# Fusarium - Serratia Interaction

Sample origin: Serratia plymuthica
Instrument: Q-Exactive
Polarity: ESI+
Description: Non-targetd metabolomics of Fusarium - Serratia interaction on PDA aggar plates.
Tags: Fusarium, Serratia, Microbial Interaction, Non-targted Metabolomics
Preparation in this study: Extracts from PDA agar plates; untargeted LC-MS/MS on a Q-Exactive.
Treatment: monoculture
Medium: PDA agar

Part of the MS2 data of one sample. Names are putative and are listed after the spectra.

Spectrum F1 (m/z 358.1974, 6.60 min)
116.071 999 C5H10NO2+
86.097 830 C5H12N+
225.123 144 C11H17N2O3+
229.155 75 C11H21N2O3+
102.055 25
112.040 23
197.128 11
180.100 11
Spectrum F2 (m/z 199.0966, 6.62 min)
155.107 999 C9H15O2+ loss of CO2
199.098 827 C10H15O4+ (precursor)
127.039 283 C6H7O3+ loss of C4H8O
181.076 261
99.044 253 C5H7O2+
153.102 207
125.003 123
83.049 106 C5H7O+
145.049 80 C6H9O4+ loss of C4H6
85.040 69
158.003 64
100.076 51
106.992 50
155.070 45 C8H11O3+ loss of C2H4O
Spectrum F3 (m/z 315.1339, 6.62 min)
283.108 999 C16H15N2O3+ loss of CH4O
239.082 123 C14H11N2O2+ loss of C3H8O2
211.087 101 C13H11N2O+
247.087 95 C16H11N2O+ loss of CH8O3
185.071 60 C11H9N2O+
315.138 54
235.087 45 C15H11N2O+ loss of C2H8O3
265.097 33
213.066 24
156.138 24
241.105 22
197.079 12
219.093 11
237.102 11
Spectrum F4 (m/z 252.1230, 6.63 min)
192.102 999 C11H14NO2+ loss of C2H4O2
132.081 365 C9H10N+
252.123 219 C13H18NO4+ (precursor)
124.039 87 C6H6NO2+
144.081 68 C10H10N+
105.070 55 C8H9+
104.107 47 C5H14NO+
211.144 38
135.081 36
121.065 34
234.113 16
119.073 16
206.080 15
217.108 14
Spectrum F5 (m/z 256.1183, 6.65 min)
152.071 999 C8H10NO2+
210.113 806 C11H16NO3+ loss of CH2O2
196.060 651 C9H10NO4+ loss of C3H8O
154.050 622 C7H8NO3+
180.066 512 C9H10NO3+ loss of C3H8O2
178.050 257 C9H8NO3+ loss of C3H10O2
165.042 251 C8H7NO3+•
256.118 212 C12H18NO5+ (precursor)
210.077 171 C10H12NO4+ loss of C2H6O
168.066 167 C8H10NO3+ loss of C4H8O2
122.060 166 C7H8NO+
164.034 123
232.928 116
142.050 110 C6H8NO3+
Spectrum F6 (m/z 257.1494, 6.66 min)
197.128 999 C10H17N2O2+ loss of C2H4O2
86.097 596 C5H12N+
225.124 569 C11H17N2O3+ loss of CH4O
129.066 420 C5H9N2O2+
84.045 315 C4H6NO+
129.055 110 C6H9O3+
111.044 86 C6H7O2+
116.071 81 C5H10NO2+
169.134 54 C9H17N2O+ loss of C3H4O3
105.070 52 C8H9+
257.151 42 C12H21N2O4+ (precursor)
153.074 30
239.118 28
141.066 13
Spectrum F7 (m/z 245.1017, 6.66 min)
155.034 999 C7H7O4+ loss of C4H10O2
173.045 755 C7H9O5+ loss of C4H8O
123.008 455
127.039 385 C6H7O3+
141.018 246 C6H5O4+
99.044 157 C5H7O2+
95.013 101 C5H3O2+
85.029 48 C4H5O2+
111.044 42 C6H7O2+
227.092 38
86.097 29
113.023 25
83.049 24
Spectrum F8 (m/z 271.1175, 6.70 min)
143.070 999 C7H11O3+
111.044 980 C6H7O2+
83.049 180 C5H7O+
101.060 114 C5H9O2+
129.055 21
253.100 18
112.076 12
Spectrum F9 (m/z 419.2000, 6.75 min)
271.165 999 C13H23N2O4+
229.155 871 C11H21N2O3+
257.149 519 C12H21N2O4+
391.208 291 C17H31N2O8+ loss of CO
383.180 277 C18H27N2O7+ loss of 2 H2O
100.076 205 C5H10NO+
419.197 203
142.123 196 C8H16NO+
299.160 188 C14H23N2O5+
401.191 169 C18H29N2O8+ loss of H2O
188.071 167 C11H10NO2+
373.198 160 C17H29N2O7+ loss of CH2O2
185.091 123 C8H13N2O3+
152.107 83 C9H14NO+
Spectrum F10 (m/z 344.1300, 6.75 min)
344.132 999 C13H23NNaO8+ (precursor)
312.105 355 C12H19NNaO7+ loss of CH4O
86.097 291 C5H12N+
185.165 271
326.121 119 C13H21NNaO7+ loss of H2O
213.159 86
224.090 31 C9H15NNaO4+
168.100 26 C7H15NNaO2+
304.950 20
Spectrum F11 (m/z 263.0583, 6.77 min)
263.058 999 C13H12ClN2O2+ (precursor)
245.048 382 C13H10ClN2O+ loss of H2O
216.045 185 C12H9ClN2+•
217.053 87 C12H10ClN2+ loss of CH2O2
120.081 22 C8H10N+
228.095 13
182.084 12
117.055 11
232.040 10
118.058 6
Spectrum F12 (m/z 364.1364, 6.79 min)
244.095 999 C12H15NNaO3+
364.138 556 C16H23NNaO7+ (precursor)
143.032 284 C4H8NaO4+
212.068 49 C11H11NNaO2+
171.150 33
328.115 31
202.084 13
129.055 12
274.106 12
Spectrum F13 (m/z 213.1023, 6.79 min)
195.092 999 C13H11N2+ loss of H2O
213.102 417 C13H13N2O+ (precursor)
185.071 167 C11H9N2O+ loss of C2H4
84.960 23
88.076 18
Spectrum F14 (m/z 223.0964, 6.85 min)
111.044 999 C6H7O2+
205.050 928
113.060 880 C6H9O2+
85.065 454 C5H9O+
95.049 237 C6H7O+
109.028 184 C6H5O2+
121.065 75 C8H9O+
121.029 55 C7H5O2+
81.034 52 C5H5O+
83.049 46 C5H7O+
149.060 40 C9H9O2+ loss of C3H6O2
135.044 36
Spectrum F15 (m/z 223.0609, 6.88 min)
205.050 999 C11H9O4+ loss of H2O
111.044 114 C6H7O2+
113.060 102
121.028 74 C7H5O2+
121.065 66 C8H9O+
149.060 54 C9H9O2+ loss of C2H2O3
85.065 51
135.044 34
95.049 28
109.029 21
Spectrum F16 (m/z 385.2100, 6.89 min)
197.092 999 C9H13N2O3+
86.097 461 C5H12N+
127.087 321 C6H11N2O+
132.102 279 C6H14NO2+
189.124 231 C8H17N2O3+
254.114 193 C11H16N3O4+
143.118 171 C7H15N2O+
188.070 98 C11H10NO2+
155.081 92 C7H11N2O2+
116.071 67 C5H10NO2+
99.092 36
367.198 31
171.113 27
295.115 22
Spectrum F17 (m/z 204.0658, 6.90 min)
162.055 999 C9H8NO2+ loss of C2H2O
204.066 719 C11H10NO3+ (precursor)
190.050 322 C10H8NO3+ loss of CH2
158.118 21
89.039 10
Spectrum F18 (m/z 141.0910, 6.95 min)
81.070 999 C6H9+ loss of C2H4O2
87.044 807 C4H7O2+ loss of C4H6
79.054 656 C6H7+ loss of C2H6O2
123.080 486 C8H11O+ loss of H2O
141.091 439 C8H13O2+ (precursor)
95.086 346 C7H11+ loss of CH2O2
75.044 150 C3H7O2+ loss of C5H6
99.080 91 C6H11O+ loss of C2H2O
93.070 31
75.100 29
97.065 16
116.972 15
85.065 14
Spectrum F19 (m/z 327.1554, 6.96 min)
327.155 999 C15H23N2O6+ (precursor)
265.118 692 C13H17N2O4+ loss of C2H6O2
309.144 672 C15H21N2O5+ loss of H2O
291.134 510 C15H19N2O4+ loss of 2 H2O
283.129 168 C13H19N2O5+ loss of C2H4O
110.048 166 C5H6N2O+•
168.053 126 C7H8N2O3+•
263.139 119 C14H19N2O3+ loss of CH2O2 + H2O
212.079 116 C9H12N2O4+•
304.079 105
237.123 90 C12H17N2O3+ loss of C3H6O3
181.061 88 C8H9N2O3+
276.084 87
281.149 71 C14H21N2O4+ loss of CH2O2
Spectrum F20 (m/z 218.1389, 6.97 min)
129.055 999 C6H9O3+ loss of C4H11NO
141.091 944 C8H13O2+ loss of C2H7NO2
201.112 550 C10H17O4+ loss of NH3
111.044 420 C6H7O2+
183.102 276 C10H15O3+ loss of H2O + NH3
101.060 239 C5H9O2+
83.049 126 C5H7O+
87.044 27
81.070 25
123.080 18
147.065 13
155.107 10

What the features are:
F1 (358.1974): Ion C16H28N3O6+, likely [M+H]+ of C16H27N3O6; structure open.
Structure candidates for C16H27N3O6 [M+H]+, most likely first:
- CCC(C)C(NC(=O)C(CO)NC(C)=O)C(=O)N1CCCC1C(=O)O (in silico), p=12%
- not listed, p=88%
F2 (199.0966): Composition C10H15O4+; not identified further. Estimated probability 1.00.
F3 (315.1339): Ion C17H19N2O4+, likely [M+H]+ of C17H18N2O4; structure open.
Structure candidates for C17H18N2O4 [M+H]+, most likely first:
- COC(CC(=O)c1nccc2c1[nH]c1ccccc12)C(O)CO (in silico), p=18%
- not listed, p=82%
F4 (252.1230): Composition C13H18NO4+; not identified further. Estimated probability 1.00.
F5 (256.1183): Ion C12H18NO5+, likely [M+H]+ of C12H17NO5; structure open.
F6 (257.1494): Ion C12H21N2O4+, likely [M+H]+ of C12H20N2O4; structure open. Likely class: Carboxylic acids and derivatives. Estimated probability 0.97.
F7 (245.1017): Ion C11H17O6+, likely [M+H]+ of C11H16O6; structure open.
F8 (271.1175): Ion formula probably C13H19O6+.
F9 (419.2000): Composition C18H31N2O9+; not identified further.
F10 (344.1300): Ion C13H23NNaO8+, likely [M+Na]+ of C13H23NO8; structure open.
F11 (263.0583): Ion C13H12ClN2O2+, likely [M+H]+ of C13H11ClN2O2; structure open.
Structure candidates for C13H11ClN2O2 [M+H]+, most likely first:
- OCC(O)c1nccc2c1[nH]c1c(Cl)cccc12 (in silico), p=19%
- not listed, p=81%
F12 (364.1364): Ion C16H23NNaO7+, likely [M+Na]+ of C16H23NO7; structure open. Estimated probability 0.95.
Structure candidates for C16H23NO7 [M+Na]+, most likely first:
- COc1cc(C=CCNC(C=O)C(O)C(O)C(O)CO)ccc1O, p=30%
- COC(=O)C(Cc1ccccc1)NC(C=O)C(O)C(O)C(O)CO (in silico), p=9%
- not listed, p=61%
F13 (213.1023): Ion C13H13N2O+, likely [M+H]+ of C13H12N2O; structure open.
Structure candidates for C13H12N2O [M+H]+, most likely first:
- Cordysinin C, CC(O)c1nccc2c1[nH]c1ccccc12, p=14%
- 2-(9H-beta-Carbolin-1-yl)ethanol, OCCc1nccc2c1[nH]c1ccccc12, p=6%
- 1-(1H-perimidin-2-yl)ethanol, CC(O)C1=Nc2cccc3cccc(c23)N1, p=4%
- 1-(9H-pyrido[3,4-b]indol-3-yl)ethanol, CC(O)c1cc2c(cn1)[nH]c1ccccc12, p=3%
- not listed, p=73%
F14 (223.0964): Ion C12H15O4+, likely [M+H]+ of C12H14O4; structure open. Estimated probability 0.94.
Structure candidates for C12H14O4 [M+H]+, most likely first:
- (4-hydroxyphenyl) 6-oxohexanoate, O=CCCCCC(=O)Oc1ccc(O)cc1, p=7%
- CC(=O)CCCC(=O)Oc1cccc(O)c1 (in silico), p=4%
- CC(=O)CCCC(=O)Oc1ccc(O)cc1 (in silico), p=3%
- not listed, p=86%
F15 (223.0609): Ion C11H11O5+, likely [M+H]+ of C11H10O5; structure open.
F16 (385.2100): Ion C17H29N4O6+, likely [M+H]+ of C17H28N4O6; structure open.
F17 (204.0658): Ion C11H10NO3+, likely [M+H]+ of C11H9NO3; structure open.
Structure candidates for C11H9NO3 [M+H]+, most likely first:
- methyl 4-oxo-1H-quinoline-2-carboxylate, COC(=O)c1cc(=O)c2ccccc2[nH]1, p=25%
- not listed, p=75%
F18 (141.0910): Composition C8H13O2+; not identified further. May be an in-source fragment of F20.
F19 (327.1554): Ion C15H23N2O6+, likely [M+H]+ of C15H22N2O6; structure open.
F20 (218.1389): Composition C10H20NO4+; not identified further. Estimated probability 1.00.
